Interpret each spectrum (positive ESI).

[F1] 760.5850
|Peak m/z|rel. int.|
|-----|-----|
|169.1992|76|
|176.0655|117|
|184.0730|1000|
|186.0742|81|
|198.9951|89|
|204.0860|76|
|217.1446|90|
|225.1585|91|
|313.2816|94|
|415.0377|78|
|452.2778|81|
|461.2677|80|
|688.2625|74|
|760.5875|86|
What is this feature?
phosphatidylcholine; PC 34:1; C42H82NO8P; [M+H]+. Sum composition; the individual chains are not resolved. Observed at 7.3 min.
Peak formulas, by exact mass: 204.0860 C8H14NO5+; 217.1446 C11H21O4+; 452.2778 C21H43NO7P+; 461.2677 C23H42O7P+; 760.5875 C42H83NO8P+ (precursor)

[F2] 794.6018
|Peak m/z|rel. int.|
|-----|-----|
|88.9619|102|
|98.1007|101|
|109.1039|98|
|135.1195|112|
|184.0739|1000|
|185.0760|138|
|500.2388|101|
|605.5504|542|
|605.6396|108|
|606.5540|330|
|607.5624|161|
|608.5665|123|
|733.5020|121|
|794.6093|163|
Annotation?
Lipid: PC O-38:5 (C46H84NO7P, [M+H]+). Sum composition; the individual chains are not resolved. Observed at 8.4 min.
Peak formulas, by exact mass: 605.5504 C39H73O4+ loss of C7H12NO3P; 606.5540 C35H77NO4P+ loss of C11H8O3; 607.5624 C39H75O4+ loss of C7H10NO3P; 794.6093 C46H85NO7P+ (precursor)

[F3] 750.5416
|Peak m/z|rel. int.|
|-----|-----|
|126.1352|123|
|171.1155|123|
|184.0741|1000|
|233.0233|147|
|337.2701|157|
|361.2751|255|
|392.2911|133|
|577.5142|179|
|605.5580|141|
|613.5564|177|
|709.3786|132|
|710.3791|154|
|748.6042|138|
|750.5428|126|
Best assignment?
Ion formula probably C43H77NO7P+. Class: Glycerophospholipids. Estimated probability 0.74. Observed at 9.5 min.
Peak formulas, by exact mass: 361.2751 C23H37O3+; 392.2911 C20H43NO4P+; 613.5564 C41H73O3+ loss of C2H4NO4P; 750.5428 C43H77NO7P+ (precursor)

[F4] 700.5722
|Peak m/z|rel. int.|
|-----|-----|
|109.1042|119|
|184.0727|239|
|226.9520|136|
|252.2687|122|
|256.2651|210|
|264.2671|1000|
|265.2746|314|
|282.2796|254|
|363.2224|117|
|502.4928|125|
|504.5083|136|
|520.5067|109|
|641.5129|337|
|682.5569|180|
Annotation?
hexosylceramide; HexCer 18:1;O2/16:0; C40H77NO8; [M+H]+. Observed at 10.9 min.
Peak formulas, by exact mass: 252.2687 C17H34N+; 256.2651 C16H34NO+; 264.2671 C18H34N+; 282.2796 C18H36NO+; 520.5067 C34H66NO2+ loss of C6H12O6; 682.5569 C40H76NO7+ loss of H2O

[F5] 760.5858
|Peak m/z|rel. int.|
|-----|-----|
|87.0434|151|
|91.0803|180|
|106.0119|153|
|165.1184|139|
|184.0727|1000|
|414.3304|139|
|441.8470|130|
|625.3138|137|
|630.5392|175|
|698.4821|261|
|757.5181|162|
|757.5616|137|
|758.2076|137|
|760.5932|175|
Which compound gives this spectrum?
[M+H]+ of PC 34:1, C42H82NO8P (rule-based lipid annotation). Observed at 12.0 min.
Peak formulas, by exact mass: 87.0434 C4H7O2+; 760.5932 C42H83NO8P+ (precursor)

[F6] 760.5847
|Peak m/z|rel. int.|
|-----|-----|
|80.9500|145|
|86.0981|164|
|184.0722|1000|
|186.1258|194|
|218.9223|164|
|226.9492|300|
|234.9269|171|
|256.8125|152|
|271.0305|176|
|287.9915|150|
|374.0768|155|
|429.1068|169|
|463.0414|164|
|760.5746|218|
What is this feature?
Level 3: PC 34:1 | C42H82NO8P | [M+H]+. Only the total of carbons and double bonds is known. Observed at 12.2 min.

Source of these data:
Organism or sample type: Homo sapiens
Instrument: maXis
Material: sputum
Method: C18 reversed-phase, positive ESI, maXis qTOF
Dataset: Cross Sectional CF Sputum Samples
MassIVE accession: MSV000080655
